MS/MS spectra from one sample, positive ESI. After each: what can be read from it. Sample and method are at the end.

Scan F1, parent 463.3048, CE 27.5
over 50%:
67.055 [C5H7+] 79.055 [C6H7+] 81.070 [C6H9+] 91.055 [C7H7+] 93.070 [C7H9+] 105.070 [C8H9+] 119.086 [C9H11+] 131.085 [C10H11+] 371.257 [C24H35O3+ loss of C3H8O3] 389.269 [C24H37O4+ loss of C3H6O2] 445.294 [C27H41O5+ loss of H2O] 463.305 [precursor]
20 to 50%:
55.055 [C4H7+] 69.071 [C5H9+] 95.086 [C7H11+] 107.086 [C8H11+] 117.070 [C9H9+] 121.101 [C9H13+] 129.070 [C10H9+] 133.101 [C10H13+] 145.101 [C11H13+] 353.246 [C24H33O2+]
Identity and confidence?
The ion is C27H43O6+.

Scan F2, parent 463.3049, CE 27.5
over 50%:
67.055 [C5H7+] 79.055 [C6H7+] 81.070 [C6H9+] 91.055 [C7H7+] 93.070 [C7H9+] 95.086 [C7H11+] 463.305 [precursor]
20 to 50%:
55.055 [C4H7+] 69.071 [C5H9+] 81.034 [C5H5O+] 83.086 [C6H11+] 95.050 [C6H7O+] 105.070 [C8H9+] 107.086 [C8H11+] 119.086 [C9H11+] 133.101 [C10H13+] 149.132 [C11H17+]
5 to 20%:
109.101 [C8H13+] 121.101 [C9H13+] 131.086 [C10H11+] 193.122 [C12H17O2+] 445.296 [C27H41O5+ loss of H2O]
Annotation?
The ion is C27H43O6+.

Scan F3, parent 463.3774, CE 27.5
over 50%:
139.075 [C8H11O2+]
20 to 50%:
57.071 [C4H9+] 69.071 [C5H9+] 71.086 [C5H11+] 127.075 [C7H11O2+] 445.367 [C29H49O3+ loss of H2O] 463.377 [precursor]
5 to 20%:
55.055 [C4H7+] 81.070 [C6H9+] 83.086 [C6H11+] 85.102 [C6H13+] 93.070 [C7H9+] 95.086 [C7H11+] 97.102 [C7H13+] 109.065 [C7H9O+] 109.101 [C8H13+] 123.081 [C8H11O+] 125.060 [C7H9O2+] 177.091 [C11H13O2+] 319.299 [C22H39O+] 347.330 [C24H43O+] 417.371 [C28H49O2+ loss of CH2O2]
Which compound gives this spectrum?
The ion is C29H51O4+.

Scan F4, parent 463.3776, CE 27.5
over 50%:
57.071 [C4H9+] 69.071 [C5H9+] 81.071 [C6H9+] 83.086 [C6H11+] 95.086 [C7H11+] 107.086 [C8H11+] 445.368 [C29H49O3+ loss of H2O]
20 to 50%:
55.055 [C4H7+] 71.086 [C5H11+] 79.055 [C6H7+] 93.070 [C7H9+] 97.101 [C7H13+] 105.070 [C8H9+] 109.065 [C7H9O+] 109.101 [C8H13+] 111.117 [C8H15+] 119.085 [C9H11+] 133.101 [C10H13+] 135.080 [C9H11O+] 161.132 [C12H17+] 357.350 [C26H45+] 427.358 [C29H47O2+ loss of 2 H2O]
What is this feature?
The ion is C29H51O4+.
Possible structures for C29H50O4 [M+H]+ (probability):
  Alpha-Tocospiro A, CC(=O)C1(O)C(C)=C(C)C(=O)C12CCC(C)(CCCC(C)CCCC(C)CCCC(C)C)O2 11%
  CC1=C2CCC(C)(CCCC(C)CCCC(C)CCCC(C)C)OC23OC3(C)C(C)(O)C1=O 7%
  CC1=C(CCC(C)(O)CCCC(C)CCCC(C)CCCC(C)C)C(=O)C2(C)OC2(C)C1=O 4%
  CC1=C(C)C(=O)C2(CCC(C)(O)CCCC(C)CCCC(C)CCCC(C)C)OC2(C)C1=O 4%
  none of these 74%

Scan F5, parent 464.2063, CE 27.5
over 50%:
105.070 [C8H9+] 464.206 [precursor]
20 to 50%:
212.107 [C14H14NO+]
5 to 20%:
167.085 [C13H11+] 185.096 [C13H13O+] 303.050 418.201 [C26H28NO4+ loss of CH2O2] 436.211 [C26H30NO5+ loss of CO]
up to 5%:
79.055 [C6H7+] 81.071 [C6H9+] 91.054 [C7H7+] 93.070 117.070 [C9H9+] 131.085 143.085 [C11H11+] 157.101 [C12H13+] 159.117 169.101 [C13H13+] 184.111 [C13H14N+] 186.091 [C12H12NO+] 198.091 400.191 [C26H26NO3+ loss of CH2O2 + H2O]
What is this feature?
Best ion formula, uncertain: C27H30NO6+.

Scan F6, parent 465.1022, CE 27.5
over 50%:
303.049 [C15H11O7+]
5 to 20%:
69.034 [C4H5O+] 85.029 [C4H5O2+] 153.018 [C7H5O4+] 229.049 [C13H9O4+]
up to 5%:
97.029 [C5H5O2+] 127.039 [C6H7O3+] 137.023 [C7H5O3+] 257.043 [C14H9O5+] 304.052
Best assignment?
Hyperoside, C21H20O12, [M+H]+, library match (level 2). SMILES O=c1c(OC2OC(CO)C(O)C(O)C2O)c(-c2ccc(O)c(O)c2)oc2cc(O)cc(O)c12 The spectrum does not separate it from Isoquercitroside (O=c1c(OC2OC(C(O)CO)C(O)C2O)c(-c2ccc(O)c(O)c2)oc2cc(O)cc(O)c12). Class: Phenylpropanoids and polyketides / Flavonoids.

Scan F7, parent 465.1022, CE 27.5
over 50%:
303.050 [C15H11O7+]
5 to 20%:
153.018 [C7H5O4+] 229.049 [C13H9O4+]
up to 5%:
123.044 [C7H7O2+] 137.023 [C7H5O3+] 257.044
Best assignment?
The ion is C21H21O12+. Class: Flavonoids.

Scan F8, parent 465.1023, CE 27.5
over 50%:
303.049 [C15H11O7+]
5 to 20%:
153.018 [C7H5O4+] 229.049 [C13H9O4+]
up to 5%:
137.023 [C7H5O3+] 257.044
Best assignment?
The ion is C21H21O12+. Class: Flavonoids.

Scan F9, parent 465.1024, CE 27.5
over 50%:
303.049 [C15H11O7+]
5 to 20%:
85.029 [C4H5O2+] 153.018 [C7H5O4+] 229.049 [C13H9O4+]
up to 5%:
69.034 [C4H5O+] 97.029 [C5H5O2+] 137.023 [C7H5O3+] 257.044 [C14H9O5+] 304.053
Identity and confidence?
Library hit: Hyperoside; C21H20O12; [M+H]+; O=c1c(OC2OC(CO)C(O)C(O)C2O)c(-c2ccc(O)c(O)c2)oc2cc(O)cc(O)c12. Alternative with the same formula: Isoquercitroside (O=c1c(OC2OC(C(O)CO)C(O)C2O)c(-c2ccc(O)c(O)c2)oc2cc(O)cc(O)c12). Compound class: Phenylpropanoids and polyketides > Flavonoids.

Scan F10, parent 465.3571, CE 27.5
over 50%:
67.055 [C5H7+] 153.055 [C8H9O3+] 199.060 [C9H11O5+] 465.355 [precursor]
20 to 50%:
57.071 [C4H9+] 69.071 [C5H9+] 83.086 [C6H11+] 97.101 [C7H13+] 109.101 [C8H13+]
5 to 20%:
55.055 [C4H7+] 71.086 [C5H11+] 85.102 [C6H13+] 111.044 [C6H7O2+] 127.039 [C6H7O3+] 139.039 [C7H7O3+] 193.863 303.050 325.200 [C18H29O5+] 378.147 387.966 426.492
Which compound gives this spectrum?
The ion is C28H49O5+.

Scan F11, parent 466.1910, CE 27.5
over 50%:
85.029 [C4H5O2+] 137.096 [C9H13O+] 165.091 [C10H13O2+] 201.112 [C10H17O4+]
20 to 50%:
69.034 [C4H5O+] 81.034 [C5H5O+] 87.008 [C3H3O3+] 97.029 [C5H5O2+] 105.019 [C3H5O4+] 109.029 [C6H5O2+] 109.101 [C8H13+] 127.039 [C6H7O3+] 155.106 [C9H15O2+] 183.101 [C10H15O3+] 304.053
5 to 20%:
55.019 [C3H3O+] 67.055 [C5H7+] 99.045 [C5H7O2+] 145.049 [C6H9O4+] 159.029 [C6H7O5+] 231.050 [C9H11O7+] 303.049
What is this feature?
Likely formula C19H28O12 ([M+NH4]+, ion C19H32NO12+).

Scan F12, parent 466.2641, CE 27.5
over 50%:
269.174 [C15H25O4+]
20 to 50%:
67.055 [C5H7+] 81.070 [C6H9+] 303.049 304.053
5 to 20%:
55.055 [C4H7+] 69.034 [C4H5O+] 69.071 [C5H9+] 79.055 [C6H7+] 83.086 [C6H11+] 85.029 [C4H5O2+] 91.055 [C7H7+] 93.070 [C7H9+] 95.086 [C7H11+] 100.112 107.086 [C8H11+] 121.101 [C9H13+] 123.044 [C7H7O2+] 149.132 [C11H17+] 159.117 [C12H15+] 196.133 [C11H18NO2+] 210.149 [C12H20NO2+]
Best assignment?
Likely formula C21H36O10 ([M+NH4]+, ion C21H40NO10+).

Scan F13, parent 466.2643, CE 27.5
over 50%:
69.034 [C4H5O+] 81.070 [C6H9+] 85.029 [C4H5O2+] 97.029 [C5H5O2+] 115.039 [C5H7O3+] 133.049 [C5H9O4+] 269.175 [C15H25O4+]
20 to 50%:
57.034 [C3H5O+] 67.055 [C5H7+] 69.071 [C5H9+] 87.045 [C4H7O2+] 93.070 [C7H9+] 95.086 [C7H11+] 137.132 [C10H17+] 149.132 [C11H17+] 304.053
5 to 20%:
79.055 [C6H7+] 83.050 [C5H7O+] 107.086 [C8H11+] 121.101 [C9H13+] 123.117 [C9H15+] 303.049
Annotation?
Likely formula C21H36O10 ([M+NH4]+, ion C21H40NO10+).

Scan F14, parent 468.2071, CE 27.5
over 50%:
109.101 [C8H13+] 137.096 [C9H13O+] 165.091 [C10H13O2+]
20 to 50%:
67.055 [C5H7+] 145.028 [C9H5O2+] 147.044 [C9H7O2+] 177.054 [C10H9O3+] 201.112 [C10H17O4+] 283.117
5 to 20%:
72.081 81.070 [C6H9+] 95.086 [C7H11+] 117.033 [C8H5O+] 155.106 [C9H15O2+] 167.143 [C11H19O+] 183.101 [C10H15O3+] 185.153 [C11H21O2+] 204.102 [C12H14NO2+] 297.133 301.128 [C14H21O7+] 322.212 451.224
What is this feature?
Likely formula C19H30O12 ([M+NH4]+, ion C19H34NO12+).

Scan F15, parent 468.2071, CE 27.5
over 50%:
109.101 [C8H13+] 137.096 [C9H13O+] 165.091 [C10H13O2+]
20 to 50%:
67.055 [C5H7+] 145.028 [C9H5O2+] 147.044 [C9H7O2+] 177.054 [C10H9O3+] 201.112 [C10H17O4+] 283.117
5 to 20%:
72.081 81.070 [C6H9+] 95.086 [C7H11+] 117.033 [C8H5O+] 155.106 [C9H15O2+] 167.143 [C11H19O+] 183.101 [C10H15O3+] 185.153 [C11H21O2+] 204.102 [C12H14NO2+] 297.133 301.128 [C14H21O7+] 322.212 451.224
What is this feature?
Likely formula C19H30O12 ([M+NH4]+, ion C19H34NO12+).

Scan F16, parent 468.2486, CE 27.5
over 50%:
145.028 [C9H5O2+] 147.044 [C9H7O2+] 177.054 [C10H9O3+] 468.249 [precursor]
20 to 50%:
72.081 [C4H10N+] 117.034 [C8H5O+] 204.102 [C12H14NO2+] 292.201 [C16H26N3O2+]
5 to 20%:
89.039 [C7H5+] 91.054 [C7H7+] 112.112 [C7H14N+] 119.049 [C8H7O+] 129.138 [C7H17N2+] 146.165 [C7H20N3+] 149.059 [C9H9O2+] 234.112 [C13H16NO3+] 248.128 [C14H18NO3+] 322.212 [C17H28N3O3+] 451.223 [C26H31N2O5+ loss of NH3]
up to 5%:
84.081 [C5H10N+] 275.175 [C16H23N2O2+] 306.059
What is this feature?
The ion is C26H34N3O5+. Class: Cinnamic acids and derivatives.

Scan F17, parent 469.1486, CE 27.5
over 50%:
365.138 [C22H21O5+]
20 to 50%:
256.109 [C16H16O3+•] 293.116 [C19H17O3+] 319.132 [C21H19O3+] 347.127 [C22H19O4+]
5 to 20%:
227.106 [C15H15O2+] 241.086 [C15H13O3+] 250.098 [C17H14O2+•] 251.106 [C17H15O2+] 255.101 [C16H15O3+] 263.107 [C18H15O2+] 267.100 [C17H15O3+] 278.093 [C18H14O3+•] 279.101 [C18H15O3+] 280.109 283.096 [C17H15O4+] 291.138 [C20H19O2+] 295.132 [C19H19O3+] 304.108 321.111 [C20H17O4+] 323.127 [C20H19O4+] 332.102
Which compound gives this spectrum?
Best ion formula, uncertain: C25H25O9+.

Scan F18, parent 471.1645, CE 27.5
over 50%:
121.065 [C8H9O+] 367.153 [C22H23O5+]
20 to 50%:
151.075 [C9H11O2+] 285.112 [C17H17O4+] 349.143 [C22H21O4+]
5 to 20%:
81.034 [C5H5O+] 91.055 [C7H7+] 93.070 [C7H9+] 103.054 [C8H7+] 105.070 [C8H9+] 107.049 [C7H7O+] 161.060 [C10H9O2+] 165.091 [C10H13O2+] 178.062 [C10H10O3+•] 189.091 [C12H13O2+] 259.096 [C15H15O4+] 269.117 [C17H17O3+] 271.132 [C17H19O3+] 277.085 [C18H13O3+] 293.117 [C19H17O3+] 297.148 [C19H21O3+] 325.145 [C20H21O4+]
Best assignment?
Best ion formula, uncertain: C25H27O9+.

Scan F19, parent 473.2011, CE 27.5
over 50%:
165.091 [C10H13O2+] 181.122 [C11H17O2+] 225.148 [C13H21O3+]
20 to 50%:
69.034 [C4H5O+] 85.029 [C4H5O2+] 91.054 [C7H7+] 93.070 [C7H9+] 95.086 [C7H11+] 107.086 [C8H11+] 119.086 [C9H11+] 121.101 [C9H13+] 123.080 [C8H11O+] 127.039 [C6H7O3+] 135.080 [C9H11O+] 135.117 [C10H15+] 137.096 [C9H13O+] 147.044 [C9H7O2+] 163.112 [C11H15O+] 207.138 [C13H19O2+]
5 to 20%:
105.070 [C8H9+] 149.096 [C10H13O+] 189.127 [C13H17O+]
Annotation?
Likely formula C22H32O11 ([M+H]+, ion C22H33O11+).

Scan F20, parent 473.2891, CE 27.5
over 50%:
79.055 [C6H7+] 81.034 [C5H5O+] 91.055 [C7H7+] 473.289 [precursor]
20 to 50%:
67.055 [C5H7+] 81.070 [C6H9+] 83.086 [C6H11+] 93.070 [C7H9+] 95.050 [C6H7O+] 95.086 [C7H11+] 105.070 [C8H9+] 119.086 [C9H11+] 129.070 [C10H9+] 147.117 [C11H15+] 171.117 [C13H15+] 193.122 [C12H17O2+] 207.138 [C13H19O2+]
5 to 20%:
55.055 [C4H7+] 83.050 [C5H7O+] 107.049 [C7H7O+] 107.086 [C8H11+] 131.086 [C10H11+]
What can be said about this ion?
The ion is C28H41O6+.

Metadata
Source given for the study: Dioscorea bulbifera
MS platform: Q Exactive
Project: Reference metabolome of Dioscorea bulbifera, several tissues, redundant spectra removed
